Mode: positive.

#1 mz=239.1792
143.0851 5 "C11H11+ loss of C7H12", 145.1012 5 "C11H13+ loss of C7H10", 155.0856 4 "C12H11+ loss of C6H12", 157.1013 19 "C12H13+ loss of C6H10", 159.1170 4 "C12H15+ loss of C6H8", 169.1015 5 "C13H13+ loss of C5H10", 183.1169 18 "C14H15+ loss of C4H8", 197.1324 13 "C15H17+ loss of C3H6", 211.1484 5 "C16H19+ loss of C2H4", 239.1797 100 "C18H23+ precursor"
ID: Ion formula C18H23+; adduct and structure open. Observed at 199 s.

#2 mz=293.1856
55.0547 2, 83.0857 6 "C6H11+", 108.0808 31 "C7H10N+", 126.0913 6 "C7H12NO+", 146.0634 10, 150.0914 11 "C9H12NO+", 168.1019 100 "C9H14NO2+", 275.1756 5 "C16H23N2O2+ loss of H2O", 293.1859 6 "C16H25N2O3+ precursor"
ID: Ion formula C16H25N2O3+; adduct and structure open. Observed at 199 s.

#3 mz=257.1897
131.0854 18 "C10H11+", 155.0856 10 "C12H11+", 157.1012 13 "C12H13+", 159.1169 9 "C12H15+ loss of C6H10O", 169.1011 10 "C13H13+ loss of C5H12O", 183.1170 15 "C14H15+ loss of C4H10O", 197.1324 10 "C15H17+ loss of C3H8O", 211.1484 40 "C16H19+ loss of C2H6O", 239.1796 46 "C18H23+ loss of H2O", 257.1900 100 "C18H25O+ precursor"
ID: Ion formula C18H25O+; adduct and structure open. Observed at 200 s.

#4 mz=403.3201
95.0854 21 "C7H11+", 129.0909 19 "C7H13O2+", 145.1011 22 "C11H13+", 147.1167 13 "C11H15+", 159.1171 18 "C12H15+", 213.1641 14 "C16H21+", 253.1950 24, 349.2896 12 "C26H37+ loss of 3 H2O", 367.2997 14 "C26H39O+ loss of 2 H2O", 385.3103 100 "C26H41O2+ loss of H2O"
ID: Ion formula C26H43O3+; adduct and structure open. Observed at 249 s.

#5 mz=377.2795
72.0810 58 "C4H10N+", 93.0699 14 "C7H9+", 109.1013 15 "C8H13+", 121.1013 16 "C9H13+", 225.1641 16, 243.1747 18 "C17H23O+", 253.1595 13, 342.2417 33 "C22H32NO2+ loss of H2O + NH3", 359.2694 100 "C22H35N2O2+ loss of H2O", 377.2802 34 "C22H37N2O3+ precursor"
ID: Ion C22H37N2O3+, likely [M+H]+ of C22H36N2O3; structure open. Observed at 223 s.

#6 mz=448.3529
81.0449 2 "C4H5N2+", 83.0605 4 "C4H7N2+", 83.0857 2 "C6H11+", 95.0604 27 "C5H7N2+", 112.0869 41 "C5H10N3+", 126.0911 2 "C7H12NO+", 371.3072 5 "C24H39N2O+ loss of C2H7NO2", 388.3327 17 "C24H42N3O+ loss of C2H4O2", 431.3254 2 "C26H43N2O3+ loss of NH3", 448.3534 100 "C26H46N3O3+ precursor"
ID: Best ion formula, uncertain: C26H46N3O3+. Observed at 238 s.
Possible structures for C26H45N3O3 [M+H]+ (probability): His-C20:1, CCCCCCCCC=CCCCCCCCCCC(=O)NC(Cc1ncc[nH]1)C(=O)O, p=0.21; other, p=0.79

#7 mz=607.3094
148.0758 23 "C9H10NO+", 166.0863 100 "C9H12NO2+", 168.1019 4, 180.1020 9 "C10H14NO2+", 256.0479 3, 273.1601 5 "C16H21N2O2+", 291.1699 25 "C16H23N2O3+", 315.0480 4, 413.0998 3, 531.8066 4
ID: Ion C33H43N4O7+, likely [M+H]+ of C33H42N4O7; structure open. Observed at 232 s.

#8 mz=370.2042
67.0546 13 "C5H7+", 95.0856 17 "C7H11+", 116.0705 28 "C5H10NO2+", 119.0855 12 "C9H11+", 132.0114 77 "C4H6NO2S+", 189.1633 14 "C14H21+", 264.1779 16 "C16H26NS+", 310.1837 73 "C17H28NO2S+ loss of C2H4O2", 324.1994 51 "C18H30NO2S+ loss of CH2O2", 370.2052 100 "C19H32NO4S+ precursor"
ID: Ion C19H32NO4S+, likely [M+H]+ of C19H31NO4S; structure open. Likely class: Carboxylic acids and derivatives. Observed at 252 s.

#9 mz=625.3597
83.0856 9 "C6H11+", 126.0915 8 "C7H12NO+", 180.1016 12 "C10H14NO2+", 231.1132 9 "C13H15N2O2+", 301.1547 32 "C17H21N2O3+", 329.1490 10 "C18H21N2O4+", 343.1654 34 "C19H23N2O4+", 344.1732 100 "C19H24N2O4+•", 468.2500 85 "C26H34N3O5+", 593.3331 47 "C33H45N4O6+ loss of CH4O"
ID: Ion C34H49N4O7+, likely [M+H]+ of C34H48N4O7; structure open. Likely class: Tetrapyrroles and derivatives. Observed at 203 s.

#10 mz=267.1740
81.0701 10 "C6H9+", 135.1170 14 "C10H15+", 155.0854 10 "C12H11+", 157.0648 8 "C11H9O+", 169.1016 8 "C13H13+ loss of C6H10O", 183.1164 14 "C14H15+ loss of C5H8O", 193.1012 12 "C15H13+ loss of C4H10O", 239.1794 23 "C18H23+ loss of CO", 249.1645 31 "C19H21+ loss of H2O", 267.1750 100 "C19H23O+ precursor"
ID: Ion formula C19H23O+; adduct and structure open. Observed at 201 s.

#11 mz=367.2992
81.0701 11 "C6H9+", 95.0856 14 "C7H11+", 119.0856 11 "C9H11+", 145.1011 14 "C11H13+", 173.1324 11 "C13H17+", 227.1794 11 "C17H23+", 323.2730 13 "C24H35+ loss of C2H4O", 349.2890 43 "C26H37+ loss of H2O", 350.3053 12, 367.2980 100 "C26H39O+ precursor"
ID: Ion formula C26H39O+; adduct and structure open. Observed at 249 s.

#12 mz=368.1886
67.0547 21 "C5H7+", 93.0700 15 "C7H9+", 95.0856 21 "C7H11+", 116.0706 26 "C5H10NO2+", 132.0113 98 "C4H6NO2S+", 187.1480 15 "C14H19+", 192.0319 15 "C6H10NO4S+", 308.1678 67 "C17H26NO2S+ loss of C2H4O2", 322.1837 64 "C18H28NO2S+ loss of CH2O2", 368.1896 100 "C19H30NO4S+ precursor"
ID: Ion C19H30NO4S+, likely [M+H]+ of C19H29NO4S; structure open. Observed at 239 s.

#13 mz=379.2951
67.0545 14 "C5H7+", 72.0811 59 "C4H10N+", 81.0701 17 "C6H9+", 109.1013 10 "C8H13+", 163.0751 10 "C10H11O2+", 273.1847 13, 290.2121 10 "C18H28NO2+ loss of C4H11NO", 344.2588 43 "C22H34NO2+ loss of H2O + NH3", 361.2850 100 "C22H37N2O2+ loss of H2O", 379.2953 65 "C22H39N2O3+ precursor"
ID: Ion C22H39N2O3+, likely [M+H]+ of C22H38N2O3; structure open. Observed at 239 s.

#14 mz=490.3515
70.0655 13 "C4H8N+", 121.0647 10 "C8H9O+", 161.1325 23 "C12H17+", 255.2110 16 "C19H27+", 273.2214 43 "C19H29O+", 383.2946 26 "C26H39O2+", 412.3218 23 "C27H42NO2+ loss of C2H6O3", 430.3320 100 "C27H44NO3+ loss of C2H4O2", 472.3423 9 "C29H46NO4+ loss of H2O", 490.3532 69 "C29H48NO5+ precursor"
ID: Ion formula C29H48NO5+; adduct and structure open. Observed at 229 s.

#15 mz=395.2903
67.0545 9 "C5H7+", 70.0655 100 "C4H8N+", 81.0701 12 "C6H9+", 87.0918 58 "C4H11N2+", 88.0756 12 "C4H10NO+", 245.1897 11 "C17H25O+", 330.2429 31 "C21H32NO2+ loss of CH7NO2", 359.2699 46 "C22H35N2O2+ loss of 2 H2O", 377.2806 69 "C22H37N2O3+ loss of H2O", 395.2908 37 "C22H39N2O4+ precursor"
ID: Ion C22H39N2O4+, likely [M+H]+ of C22H38N2O4; structure open. Observed at 232 s.

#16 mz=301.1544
69.0702 6 "C5H9+", 81.0699 6 "C6H9+", 121.1011 4 "C9H13+", 145.1004 5 "C11H13+", 153.1023 7 "C8H13N2O+", 159.1165 7 "C12H15+", 180.1018 5 "C10H14NO2+", 257.1654 7 "C16H21N2O+ loss of CO2", 273.1595 16 "C16H21N2O2+ loss of CO", 301.1545 100 "C17H21N2O3+ precursor"
ID: Ion C17H21N2O3+, likely [M+H]+ of C17H20N2O3; structure open. Observed at 245 s.

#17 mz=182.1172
55.0183 3, 55.0547 2, 108.0808 2, 122.0964 100 "C8H12N+ loss of C2H4O2", 123.0995 2, 136.0758 3, 164.0708 4, 164.1070 13 "C10H14NO+ loss of H2O", 170.0831 4, 182.1176 58 "C10H16NO2+ precursor"
ID: Ion formula C10H16NO2+; adduct and structure open. Observed at 218 s.

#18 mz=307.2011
83.0856 5 "C6H11+", 122.0963 35 "C8H12N+", 126.0912 8 "C7H12NO+", 164.1069 11 "C10H14NO+", 182.1174 100 "C10H16NO2+", 247.1804 18 "C15H23N2O+ loss of C2H4O2", 289.1909 2, 307.2014 11 "C17H27N2O3+ precursor"
ID: Best ion formula, uncertain: C17H27N2O3+. Observed at 217 s.

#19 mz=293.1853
83.0856 4, 108.0808 28 "C7H10N+", 126.0914 7 "C7H12NO+", 150.0914 12 "C9H12NO+", 168.1020 100 "C9H14NO2+", 275.1755 5 "C16H23N2O2+ loss of H2O", 293.1845 6 "C16H25N2O3+ precursor"
ID: Ion formula C16H25N2O3+; adduct and structure open. Observed at 229 s.

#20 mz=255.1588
57.0703 7 "C4H9+", 109.1011 15 "C8H13+", 135.0803 5 "C9H11O+", 137.0961 7 "C9H13O+", 139.0753 11 "C8H11O2+", 149.1325 8 "C11H17+", 151.1481 10 "C11H19+", 167.1430 6 "C11H19O+ loss of C3H4O3", 195.1379 100 "C12H19O2+ loss of C2H4O2", 255.1594 10 "C14H23O4+ precursor"
ID: Ion formula C14H23O4+; adduct and structure open. Observed at 251 s.

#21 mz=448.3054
107.0855 12 "C8H11+", 145.1012 54 "C11H13+", 147.1174 12 "C11H15+", 149.1320 15 "C11H17+", 309.2578 100 "C23H33+", 319.2419 15 "C24H31+", 337.2517 36 "C24H33O+", 355.2630 65 "C24H35O2+ loss of C2H7NO3", 430.2944 27 "C26H40NO4+ loss of H2O", 448.3058 27 "C26H42NO5+ precursor"
ID: Ion formula C26H42NO5+; adduct and structure open. Observed at 251 s.

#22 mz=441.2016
73.0572 4, 81.0337 5 "C5H5O+", 84.0809 10 "C5H10N+", 86.0965 9 "C5H12N+", 116.0706 7 "C5H10NO2+", 126.0909 6 "C7H12NO+", 137.0599 5 "C8H9O2+", 145.0285 25 "C9H5O2+", 177.0547 100 "C10H9O3+ feruloyl acylium", 265.1552 33 "C14H21N2O3+ (piece *NCCCCNC(=O)C=Cc1ccc(O)c(OC)c1)"
ID: C24H28N2O6, seen as [M+H]+; assigned to Diferuloyl putrescine, COc1cc(C=CC(=O)NCCCCNC(=O)C=Cc2ccc(O)c(OC)c2)ccc1O. Observed at 203 s.
Possible structures for C24H28N2O6 [M+H]+ (probability): Diferuloyl putrescine, COc1cc(C=CC(=O)NCCCCNC(=O)C=Cc2ccc(O)c(OC)c2)ccc1O, p=0.92; other, p=0.08

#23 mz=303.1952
117.0698 32 "C9H9+", 143.0855 13 "C11H11+", 159.1169 17 "C12H15+", 180.1020 23, 199.1481 35 "C15H19+", 227.1432 27 "C16H19O+ loss of C3H8O2", 239.1796 48 "C18H23+ loss of CH2O2 + H2O", 257.1900 100 "C18H25O+ loss of CH2O2", 285.1849 46 "C19H25O2+ loss of H2O", 303.1964 48 "C19H27O3+ precursor"
ID: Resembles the [M+H]+ spectrum of parthenolide (C=C1C(=O)OC2C1CCC(C)=CCCC1(C)OC21, m/z 249.1485); the precursor differs by +C4H6. That gives C19H26O3 ([M+H]+). The formula is firmer than the structure. Observed at 212 s.

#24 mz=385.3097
95.0855 22 "C7H11+", 107.0855 16 "C8H11+", 129.0908 19 "C7H13O2+", 135.1168 19 "C10H15+", 145.1009 18 "C11H13+", 147.1169 20 "C11H15+", 159.1169 21 "C12H15+", 253.1953 19 "C19H25+", 349.2881 22 "C26H37+ loss of 2 H2O", 385.3096 100 "C26H41O2+ precursor"
ID: Ion formula C26H41O2+; adduct and structure open. Observed at 248 s.

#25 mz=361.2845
67.0546 16 "C5H7+", 72.0810 46 "C4H10N+", 81.0700 15 "C6H9+", 147.0806 17 "C10H11O+", 151.0756 13 "C9H11O2+", 163.0753 17 "C10H11O2+", 245.1904 12 "C17H25O+", 273.1852 19 "C18H25O2+ loss of C4H12N2", 344.2586 52 "C22H34NO2+ loss of NH3", 361.2854 100 "C22H37N2O2+ precursor"
ID: Ion formula C22H37N2O2+; adduct and structure open. Observed at 237 s.

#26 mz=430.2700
83.0857 6 "C6H11+", 86.0966 5 "C5H12N+", 126.0910 9 "C7H12NO+", 138.0909 8 "C8H12NO+", 168.1021 14 "C9H14NO2+", 180.1019 100 "C10H14NO2+", 245.1632 6, 287.1765 9 "C17H23N2O2+", 305.1849 28 "C17H25N2O3+", 430.2638 5
ID: Ion formula C24H36N3O4+; adduct and structure open. Observed at 239 s.

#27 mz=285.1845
81.0700 14 "C6H9+", 95.0855 9 "C7H11+", 159.1168 14 "C12H15+", 183.1168 12 "C14H15+", 197.1324 11 "C15H17+ loss of C4H8O2", 211.1480 9 "C16H19+ loss of C3H6O2", 239.1795 33 "C18H23+ loss of CH2O2", 257.1900 13 "C18H25O+ loss of CO", 267.1743 10 "C19H23O+ loss of H2O", 285.1850 100 "C19H25O2+ precursor"
ID: Ion formula C19H25O2+; adduct and structure open. May be an in-source fragment of scan 23. Observed at 212 s.

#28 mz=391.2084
71.0859 11 "C5H11+", 139.0365 19 "C5H8NaO3+", 149.0232 51 "C8H5O3+", 204.1028 9, 237.1241 11, 275.1615 8 "C15H24NaO3+", 304.7696 8, 363.1923 13, 373.1997 52 "C20H30NaO5+ loss of H2O", 391.2095 100 "C20H32NaO6+ precursor"
ID: Ion C20H32NaO6+, likely [M+Na]+ of C20H32O6; structure open. Observed at 221 s.

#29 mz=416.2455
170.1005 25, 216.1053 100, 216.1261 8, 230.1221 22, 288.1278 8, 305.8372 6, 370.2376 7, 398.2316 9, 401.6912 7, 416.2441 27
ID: Not annotated. Observed at 243 s.

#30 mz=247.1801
55.0547 5 "C4H7+", 83.0857 11 "C6H11+", 108.0806 3, 121.0885 7, 122.0964 100 "C8H12N+", 124.0869 7, 126.0913 16 "C7H12NO+", 247.1807 48 "C15H23N2O+ precursor"
ID: Ion formula C15H23N2O+; adduct and structure open. Observed at 218 s.

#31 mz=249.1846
67.0546 14 "C5H7+", 79.0544 17 "C6H7+", 93.0699 37 "C7H9+", 95.0854 12 "C7H11+", 107.0855 22 "C8H11+", 121.1011 69 "C9H13+", 133.1011 12 "C10H13+", 135.1168 24 "C10H15+", 231.1745 11 "C16H23O+ loss of H2O", 249.1850 100 "C16H25O2+ precursor"
ID: Ion formula C16H25O2+; adduct and structure open. Observed at 234 s.

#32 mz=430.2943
76.0395 31 "C2H6NO2+", 158.0811 26 "C7H12NO3+ (piece *C(C)CCC(=O)NCC(=O)O)", 180.1019 21, 199.1477 18 "C15H19+", 209.1325 33 "C16H17+", 213.1638 19 "C16H21+", 227.1429 24 "C16H19O+", 319.2421 48 "C24H31+", 337.2524 72 "C24H33O+ loss of C2H7NO3", 412.2846 100 "C26H38NO3+ loss of H2O"
ID: glycocholic acid, C26H43NO6, [M+H-2H2O]+, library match (level 2). SMILES CC(CCC(=O)NCC(=O)O)C1CCC2C3C(O)CC4CC(O)CCC4(C)C3CC(O)C12C. Observed at 234 s.

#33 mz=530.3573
105.0699 5, 107.0861 6, 110.0714 63 "C5H8N3+", 156.0769 100 "C6H10N3O2+", 180.1020 8, 424.7067 5, 448.3277 5, 494.3406 10, 512.3445 19, 530.3605 57 "C30H48N3O5+ precursor"
ID: Neutral formula C30H47N3O5 ([M+H]+); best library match His-CDCA, SMILES CC(CCC(=O)NC(Cc1c[nH]cn1)C(=O)O)C1CCC2C3C(O)CC4CC(O)CCC4(C)C3CCC12C. Ambiguous: His-HDCA (CC(CCC(=O)NC(Cc1c[nH]cn1)C(=O)O)C1CCC2C3CC(O)C4CC(O)CCC4(C)C3CCC12C) fits too. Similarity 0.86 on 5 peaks. Observed at 230 s.

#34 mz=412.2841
76.0396 46 "C2H6NO2+", 158.0814 31 "C7H12NO3+", 199.1479 20 "C15H19+", 209.1325 40 "C16H17+", 213.1637 30 "C16H21+", 227.1436 31 "C16H19O+", 227.1786 18 "C17H23+", 319.2419 68 "C24H31+ loss of C2H7NO3", 337.2526 87 "C24H33O+ loss of C2H5NO2", 412.2843 100 "C26H38NO3+ precursor"
ID: Ion formula C26H38NO3+; adduct and structure open. Likely class: Steroids and steroid derivatives. Observed at 234 s.

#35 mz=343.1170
81.0337 3, 139.8614 3, 157.8752 2, 157.8900 2, 255.1018 3, 283.0964 100 "C17H15O4+ loss of C2H4O2", 297.1124 18 "C18H17O4+ loss of CH2O2", 315.1224 7 "C18H19O5+ loss of CO", 325.1081 21 "C19H17O5+ loss of H2O", 343.1180 44 "C19H19O6+ precursor"
ID: Ion formula C19H19O6+; adduct and structure open. Observed at 242 s.

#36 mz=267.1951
81.0701 22 "C6H9+", 83.0860 21 "C6H11+", 121.1010 49 "C9H13+", 133.1013 39 "C10H13+", 137.0962 64 "C9H13O+", 151.1119 37 "C10H15O+", 213.1637 33 "C16H21+ loss of 3 H2O", 231.1745 25 "C16H23O+ loss of 2 H2O", 249.1850 100 "C16H25O2+ loss of H2O", 267.1948 37 "C16H27O3+ precursor"
ID: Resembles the [M+H-2H2O]+ spectrum of FA 18:2;O3 (m/z 293.2111); the precursor differs by -C2H2. Ion formula C16H27O3+. The scaffold is a hypothesis. Observed at 234 s.

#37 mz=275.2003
67.0546 13 "C5H7+", 81.0701 16 "C6H9+", 91.0540 25 "C7H7+", 105.0698 17 "C8H9+", 119.0856 39 "C9H11+", 131.0855 15 "C10H11+", 133.1011 23 "C10H13+", 147.1166 15 "C11H15+", 150.0914 21, 275.2003 100 "C18H27O2+ precursor"
ID: Ion formula C18H27O2+; adduct and structure open. Observed at 247 s.

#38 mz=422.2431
108.0807 3, 130.0650 100 "C9H8N+", 150.0913 3, 168.1018 31 "C9H14NO2+", 180.1018 18 "C10H14NO2+", 275.1757 3, 293.1860 20 "C16H25N2O3+"
ID: Ion C25H32N3O3+, likely [M+H]+ of C25H31N3O3; structure open. Observed at 254 s.

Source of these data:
Organism: Homo sapiens
Instrument: Q Exactive
Clinical group: rheumatoid arthritis
Treatment: Rox diet
Material: feces
Time: 14 days before diet
Project: Pilot Data - Human Rheumatoid arthritis
